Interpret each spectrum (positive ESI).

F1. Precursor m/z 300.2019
89.0599; 100% (C4H9O2+) / 133.0861; 62% (C6H13O3+) / 283.1754; 51% (C12H27O7+ loss of NH3) / 177.1123; 18% / 239.1493; 4% (C10H23O6+ loss of C2H7NO) / 195.1228; 4% (C8H19O5+) / 87.0442; 2%
-> C12H26O7, seen as [M+NH4]+; assigned to Hexaethylene glycol, OCCOCCOCCOCCOCCOCCO. Class: Organooxygen compounds. Observed at 158 s.
Candidates for C12H26O7 [M+NH4]+, with the chance of each: Hexaethylene glycol, OCCOCCOCCOCCOCCOCCO, p=95% | not listed, p=5%

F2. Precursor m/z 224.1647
165.0912; 100% (C10H13O2+ loss of C3H9N) / 224.1646; 74% (C13H22NO2+ (precursor)) / 105.0700; 49% (C8H9+) / 91.0543; 15% (C7H7+) / 165.0546; 5% / 93.0700; 4% / 155.9746; 3% / 200.9717; 2% / 121.0649; 2% / 118.0580; 2% / 150.0272; 2%
-> Ion formula C13H22NO2+; adduct and structure open. Observed at 159 s.

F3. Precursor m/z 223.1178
117.0548; 100% (C5H9O3+) / 149.0237; 43% / 89.0599; 25% (C4H9O2+) / 177.0548; 8% / 87.0443; 7% (C4H7O2+) / 133.0859; 7% (C6H13O3+ loss of C3H6O3) / 195.1230; 5% (C8H19O5+ loss of CO) / 103.0390; 3% / 163.0965; 3% / 206.0274; 3% / 223.1154; 3% (C9H19O6+ (precursor)) / 205.1226; 3% / 135.0802; 2% / 163.0757; 2% / 103.0753; 2%
-> C9H19O6+; most likely C9H18O6 as [M+H]+. No structure assigned. Observed at 160 s.

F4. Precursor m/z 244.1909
226.1805; 100% (C13H24NO2+ loss of H2O) / 244.1911; 38% (C13H26NO3+ (precursor)) / 86.0602; 12% (C4H8NO+) / 123.1171; 7% (C9H15+) / 81.0702; 4% / 100.0759; 3% / 83.0857; 3% / 227.0919; 3%
-> C13H26NO3+; most likely C13H25NO3 as [M+H]+. No structure assigned. Observed at 161 s.

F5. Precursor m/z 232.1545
170.1179; 100% (C9H16NO2+ loss of C2H6O2) / 197.0809; 54% / 187.1444; 38% / 179.0704; 29% / 151.0762; 29% (C9H11O2+ loss of C2H11NO2) / 215.0921; 29% / 109.0649; 19% (C7H9O+) / 169.0863; 17% (C9H13O3+ loss of C2H9NO) / 189.0662; 15% / 155.0705; 14% (C8H11O3+ loss of C3H11NO) / 113.0600; 13% (C6H9O2+) / 109.1011; 13% (C8H13+) / 137.0599; 11% (C8H9O2+ loss of C3H13NO2) / 179.1066; 11% (C11H15O2+ loss of 2 H2O + NH3) / 127.0756; 11% (C7H11O2+) / 106.0862; 10% / 107.0856; 10% (C8H11+) / 135.0804; 10% (C9H11O+ loss of C2H11NO3) / 95.0856; 10% (C7H11+) / 123.0808; 10% / 200.1640; 9% / 88.0765; 8%
-> Ion formula C11H22NO4+; adduct and structure open. Observed at 165 s.

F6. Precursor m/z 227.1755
100.1122; 100% (C6H14N+) / 227.1758; 43% (C12H23N2O2+ (precursor)) / 209.1652; 30% (C12H21N2O+ loss of H2O) / 83.0857; 4% / 90.9769; 3% / 210.1420; 2%
-> Ion formula C12H23N2O2+; adduct and structure open. Observed at 165 s.

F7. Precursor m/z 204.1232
109.0650; 100% (C7H9O+ loss of C2H9NO3) / 169.0862; 73% (C9H13O3+ loss of H2O + NH3) / 123.0806; 26% / 81.0701; 15% (C6H9+) / 141.0911; 13% (C8H13O2+ loss of CH5NO2) / 111.0442; 9% (C6H7O2+ loss of C3H11NO2) / 127.0754; 5% (C7H11O2+ loss of C2H7NO2) / 151.0754; 4% / 187.0969; 4% / 111.0803; 3% / 99.0806; 3% / 79.0545; 2% / 162.0660; 2%
-> Ion formula C9H18NO4+; adduct and structure open. Class: Lactones. Observed at 167 s.

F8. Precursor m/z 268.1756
101.0599; 100% (C5H9O2+) / 145.0861; 25% (C7H13O3+) / 117.0547; 20% (C5H9O3+) / 223.1176; 18% (C9H19O6+ loss of C2H7N) / 89.0600; 11% (C4H9O2+) / 251.1506; 6% / 87.0443; 5% (C4H7O2+) / 133.0859; 4% (C6H13O3+) / 99.0443; 3% / 145.0506; 3% / 233.1389; 3% / 80.9479; 3% / 82.9798; 3% / 93.1280; 2% / 93.8623; 2% / 91.8885; 2%
-> C11H26NO6+; most likely C11H22O6 as [M+NH4]+. No structure assigned. Observed at 168 s.

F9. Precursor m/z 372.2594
89.0599; 100% (C4H9O2+) / 133.0861; 87% (C6H13O3+) / 327.2017; 77% (C14H31O8+ loss of C2H7N) / 177.1124; 23% (C8H17O4+) / 372.2618; 9% (C16H38NO8+ (precursor)) / 87.0442; 9% (C4H7O2+) / 239.1495; 8% (C10H23O6+) / 221.1387; 7% / 283.1757; 4% (C12H27O7+ loss of C4H11NO) / 103.0390; 3% / 195.1228; 3% / 131.0702; 3%
-> C16H38NO8+; most likely C16H34O8 as [M+NH4]+. No structure assigned. Class: Organooxygen compounds. Observed at 185 s.
Candidates for C16H34O8 [M+NH4]+, with the chance of each: CCOCCOCCOCCOCCOCCOCCOCCO, p=20% | not listed, p=80%

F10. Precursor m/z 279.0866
279.0871; 100% (C14H15O6+ (precursor)) / 219.0656; 60% (C12H11O4+ loss of C2H4O2) / 111.0442; 46% (C6H7O2+) / 149.0236; 36% (C8H5O3+) / 221.0448; 29% (C11H9O5+ loss of C3H6O) / 261.0762; 23% (C14H13O5+ loss of H2O) / 191.0704; 19% (C11H11O3+ loss of C3H4O3) / 163.0753; 7% (C10H11O2+) / 233.0811; 7% (C13H13O4+ loss of CH2O2) / 193.0498; 6% (C10H9O4+ loss of C4H6O2) / 80.9479; 6% / 149.0597; 5% (C9H9O2+) / 195.0650; 5% (C10H11O4+ loss of C4H4O2) / 177.0547; 3% (C10H9O3+) / 139.0754; 3% (C8H11O2+) / 179.0344; 3% (C9H7O4+) / 167.0704; 3% (C9H11O3+) / 181.0861; 2% (C10H13O3+ loss of C4H2O3) / 223.0967; 2% / 151.0393; 2% / 169.0501; 2% / 173.0600; 2%
-> Ion formula C14H15O6+; adduct and structure open. Observed at 189 s.

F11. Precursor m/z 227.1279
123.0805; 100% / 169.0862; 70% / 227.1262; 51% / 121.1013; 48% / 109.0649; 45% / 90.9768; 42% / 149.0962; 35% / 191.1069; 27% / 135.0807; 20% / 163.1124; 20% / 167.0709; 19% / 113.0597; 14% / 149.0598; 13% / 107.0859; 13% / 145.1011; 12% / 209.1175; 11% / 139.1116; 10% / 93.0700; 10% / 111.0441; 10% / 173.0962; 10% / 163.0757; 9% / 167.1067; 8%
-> No annotation. Observed at 191 s.

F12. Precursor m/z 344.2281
89.0598; 100% (C4H9O2+) / 133.0860; 72% (C6H13O3+) / 327.2016; 36% (C14H31O8+ loss of NH3) / 177.1123; 16% (C8H17O4+) / 239.1491; 4% / 283.1754; 3% / 87.0442; 3% / 221.1386; 3%
-> C14H30O8, seen as [M+NH4]+; assigned to heptaethylene glycol, OCCOCCOCCOCCOCCOCCOCCO. Class: Organooxygen compounds. Observed at 191 s.
Candidates for C14H30O8 [M+NH4]+, with the chance of each: heptaethylene glycol, OCCOCCOCCOCCOCCOCCOCCO, p=96% | not listed, p=4%

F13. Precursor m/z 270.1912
103.0755; 100% (C5H11O2+) / 253.1649; 85% (C11H25O6+ loss of NH3) / 89.0599; 67% (C4H9O2+) / 133.0861; 45% (C6H13O3+) / 147.1019; 32% (C7H15O3+) / 177.1126; 7% (C8H17O4+ loss of C3H11NO2) / 165.1277; 5% / 209.1388; 3% / 165.1128; 3% / 252.1958; 3%
-> C11H24O6, seen as [M+NH4]+; assigned to 2,5,8,11,14-Pentaoxahexadecan-16-ol, COCCOCCOCCOCCOCCO. Class: Organooxygen compounds. Observed at 193 s.
Candidates for C11H24O6 [M+NH4]+, with the chance of each: 2,5,8,11,14-Pentaoxahexadecan-16-ol, COCCOCCOCCOCCOCCO, p=95% | not listed, p=5%

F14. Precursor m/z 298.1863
195.1230; 100% (C8H19O5+) / 89.0599; 40% (C4H9O2+) / 133.0861; 22% (C6H13O3+) / 87.0443; 20% (C4H7O2+) / 177.1124; 5% (C8H17O4+) / 151.0968; 4% / 281.1382; 3% / 107.0703; 3% / 131.0703; 2% / 219.1234; 2%
-> C12H28NO7+; most likely C12H24O7 as [M+NH4]+. No structure assigned. Observed at 194 s.
Candidates for C12H24O7 [M+NH4]+, with the chance of each: O=CCOCCOCCOCCOCCOCCO, p=40% | COC(=O)CCOCCOCCOCCOCCO, p=4% | CC(C)(OCCOCCOCCOCCO)C(=O)O (in silico), p=3% | not listed, p=53%

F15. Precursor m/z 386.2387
103.0391; 100% (C4H7O3+) / 133.0860; 66% (C6H13O3+) / 89.0599; 65% (C4H9O2+) / 341.1808; 57% (C14H29O9+ loss of C2H7N) / 87.0443; 32% (C4H7O2+) / 147.0652; 16% (C6H11O4+) / 386.2386; 16% (C16H36NO9+ (precursor)) / 131.0704; 15% (C6H11O3+) / 283.1758; 14% (C12H27O7+) / 177.1122; 14% (C8H17O4+) / 207.1238; 13% (C9H19O5+) / 235.1183; 12% / 295.1755; 9% (C13H27O7+ loss of C3H9NO2) / 175.0968; 9% (C8H15O4+) / 323.1713; 7% (C14H27O8+ loss of C2H9NO) / 239.1494; 6% (C10H23O6+) / 91.8907; 5% / 191.0916; 5% (C8H15O5+) / 163.0972; 5% (C7H15O4+) / 209.1380; 5% (C9H21O5+) / 193.0873; 4% / 335.0912; 4%
-> C16H36NO9+; most likely C16H32O9 as [M+NH4]+. No structure assigned. Observed at 197 s.
Candidates for C16H32O9 [M+NH4]+, with the chance of each: CCOC(=O)COCCOCCOCCOCCOCCOCCO, p=14% | not listed, p=86%

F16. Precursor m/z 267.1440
117.0548; 100% (C5H9O3+) / 89.0599; 22% (C4H9O2+) / 209.0787; 19% / 133.0862; 15% (C6H13O3+) / 179.1048; 14% / 123.0418; 6% / 87.0442; 4% (C4H7O2+) / 161.0811; 4% (C7H13O4+) / 103.0390; 4% / 249.1105; 4% / 267.1433; 3% (C11H23O7+ (precursor)) / 161.0954; 3% / 131.0703; 2% / 115.0755; 2% / 97.0649; 2% / 191.0688; 2% / 167.0699; 2%
-> C11H23O7+; most likely C11H22O7 as [M+H]+. No structure assigned. Class: Carboxylic acids and derivatives. Observed at 197 s.
Candidates for C11H22O7 [M+H]+, with the chance of each: COC(=O)COCCOCCOCCOCCO, p=34% | not listed, p=66%

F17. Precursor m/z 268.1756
87.0443; 100% (C4H7O2+) / 89.0599; 79% (C4H9O2+) / 131.0705; 68% (C6H11O3+) / 175.0967; 32% (C8H15O4+ loss of C3H11NO2) / 133.0861; 28% (C6H13O3+) / 251.1494; 25% (C11H23O6+ loss of NH3) / 177.1122; 18% (C8H17O4+ loss of C3H9NO2) / 268.1761; 14% (C11H26NO6+ (precursor)) / 103.0755; 13% (C5H11O2+) / 165.1125; 10% (C7H17O4+) / 219.1232; 7% (C10H19O5+ loss of CH7NO) / 239.1494; 7% (C10H23O6+ loss of CH3N) / 163.0967; 4% (C7H15O4+) / 165.1276; 4% / 99.0442; 4% / 210.0818; 4% / 250.1800; 3%
-> C11H26NO6+; most likely C11H22O6 as [M+NH4]+. No structure assigned. Observed at 204 s.
Candidates for C11H22O6 [M+NH4]+, with the chance of each: COCCOCCOCCOCCOCC=O, p=22% | methyl 3-[2-[2-(2-methoxyethoxy)ethoxy]ethoxy]propanoate, COCCOCCOCCOCCC(=O)OC, p=14% | not listed, p=64%

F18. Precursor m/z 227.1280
123.0806; 100% / 169.0861; 75% (C9H13O3+ loss of C3H6O) / 181.0861; 71% (C10H13O3+ loss of C2H6O) / 139.0755; 56% (C8H11O2+ loss of C4H8O2) / 109.0649; 51% (C7H9O+) / 121.1012; 46% (C9H13+) / 149.0963; 38% (C10H13O+ loss of C2H6O3) / 90.9767; 28% / 163.1120; 22% (C11H15O+ loss of CH2O2 + H2O) / 191.1068; 21% (C12H15O2+ loss of 2 H2O) / 135.0806; 20% (C9H11O+ loss of C3H8O3) / 113.0597; 15% (C6H9O2+) / 227.1274; 15% (C12H19O4+ (precursor)) / 111.0443; 14% (C6H7O2+) / 163.0757; 13% (C10H11O2+ loss of C2H8O2) / 107.0856; 13% (C8H11+) / 139.1117; 12% (C9H15O+ loss of C3H4O3) / 151.0755; 10% (C9H11O2+ loss of C3H8O2) / 167.1066; 10% (C10H15O2+ loss of C2H4O2) / 93.0701; 10% (C7H9+) / 97.0648; 10% (C6H9O+) / 145.1015; 9% (C11H13+ loss of CH6O4)
-> Ion formula C12H19O4+; adduct and structure open. Observed at 204 s.

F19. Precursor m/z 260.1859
106.0864; 100% (C4H12NO2+) / 242.2117; 84% / 88.0758; 61% (C4H10NO+) / 95.0856; 25% (C7H11+) / 81.0701; 19% (C6H9+) / 137.1327; 13% (C10H17+) / 97.1014; 9% (C7H13+) / 225.1118; 5% / 242.1770; 5% / 207.1017; 4% / 179.1067; 4% (C11H15O2+ loss of C2H11NO2) / 83.0857; 4% / 137.0961; 3%
-> Ion formula C13H26NO4+; adduct and structure open. Observed at 207 s.

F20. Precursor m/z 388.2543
89.0598; 100% (C4H9O2+) / 133.0860; 67% (C6H13O3+) / 371.2279; 26% (C16H35O9+ loss of NH3) / 177.1122; 17% (C8H17O4+) / 87.0442; 4% / 283.1754; 3% / 327.2015; 3% / 221.1385; 2%
-> C16H34O9, seen as [M+NH4]+; assigned to Octaethylene glycol, OCCOCCOCCOCCOCCOCCOCCOCCO. Class: Organooxygen compounds. Observed at 208 s.
Candidates for C16H34O9 [M+NH4]+, with the chance of each: Octaethylene glycol, OCCOCCOCCOCCOCCOCCOCCOCCO, p=91% | not listed, p=9%

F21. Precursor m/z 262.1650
169.0862; 100% (C9H13O3+ loss of C3H11NO2) / 227.1280; 36% (C12H19O4+ loss of H2O + NH3) / 109.0649; 34% (C7H9O+) / 101.0599; 28% (C5H9O2+) / 123.0805; 18% / 121.1013; 9% (C9H13+) / 167.1070; 5% (C10H15O2+ loss of C2H9NO3) / 111.0443; 4% (C6H7O2+) / 81.0701; 4% (C6H9+) / 209.1173; 4% / 141.0912; 4% / 191.1069; 4% / 135.0806; 3% / 139.1121; 3% / 97.0649; 3% / 163.1119; 3% / 149.0962; 3% / 151.0753; 2%
-> Ion formula C12H24NO5+; adduct and structure open. Observed at 209 s.

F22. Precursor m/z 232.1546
139.0755; 100% (C8H11O2+ loss of C3H11NO2) / 109.1013; 51% (C8H13+) / 197.1174; 35% (C11H17O3+ loss of H2O + NH3) / 97.0650; 30% (C6H9O+) / 137.0963; 24% (C9H13O+ loss of C2H9NO3) / 111.0806; 23% (C7H11O+) / 95.0856; 11% (C7H11+) / 123.0806; 11% / 133.1013; 9% (C10H13+ loss of CH9NO4) / 215.0865; 8% / 109.0231; 7% / 99.0442; 6% (C5H7O2+) / 101.0599; 6% (C5H9O2+) / 169.1227; 6% (C10H17O2+ loss of CH5NO2) / 179.1068; 6% (C11H15O2+ loss of 2 H2O + NH3) / 151.1121; 6% (C10H15O+ loss of CH7NO3) / 153.0493; 4% / 89.0599; 4% / 215.1276; 3% / 197.0799; 3% / 155.0705; 2% / 183.0649; 2%
-> Ion formula C11H22NO4+; adduct and structure open. Observed at 212 s.

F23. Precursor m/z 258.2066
240.1961; 100% (C14H26NO2+ loss of H2O) / 258.2067; 33% (C14H28NO3+ (precursor)) / 86.0602; 13% (C4H8NO+) / 100.0758; 5% (C5H10NO+) / 95.0857; 4% / 81.0701; 3% / 137.1324; 2% / 104.0708; 2% / 241.1066; 2%
-> Ion formula C14H28NO3+; adduct and structure open. Observed at 212 s.

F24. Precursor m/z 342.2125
239.1492; 100% (C10H23O6+) / 89.0599; 55% (C4H9O2+) / 133.0861; 48% (C6H13O3+) / 87.0443; 10% (C4H7O2+) / 177.1124; 7% (C8H17O4+) / 151.0966; 4% / 195.1223; 3% / 113.0598; 2%
-> C14H32NO8+; most likely C14H28O8 as [M+NH4]+. No structure assigned. Observed at 216 s.
Candidates for C14H28O8 [M+NH4]+, with the chance of each: COC(=O)CCOCCOCCOCCOCCOCCO, p=5% | CC(C)(OCCOCCOCCOCCOCCO)C(=O)O (in silico), p=4% | formylmethyl hexaethylene glycol, O=CCOCCOCCOCCOCCOCCOCCO, p=3% | not listed, p=88%

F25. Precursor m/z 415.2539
89.0599; 100% (C4H9O2+) / 133.0862; 67% (C6H13O3+) / 177.1122; 10% (C8H17O4+) / 90.9768; 8% / 199.1807; 6% / 87.0443; 5% (C4H7O2+) / 80.9482; 5% / 284.2456; 5% / 354.7597; 5% / 117.0920; 5% (C6H13O2+) / 80.9435; 4%
-> C18H38O10, seen as [M+H]+; assigned to Nonaethylene glycol, OCCOCCOCCOCCOCCOCCOCCOCCOCCO. Class: Organooxygen compounds. Observed at 224 s.
Candidates for C18H38O10 [M+H]+, with the chance of each: Nonaethylene glycol, OCCOCCOCCOCCOCCOCCOCCOCCOCCO, p=90% | not listed, p=10%

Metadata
Source given for the study: Ocean Environmental Samples
MS platform: Q Exactive
Sample metadata: method: Q Exactive LC-MS
Dataset: 220420 PlumesBlooms EnvMetabOrbi
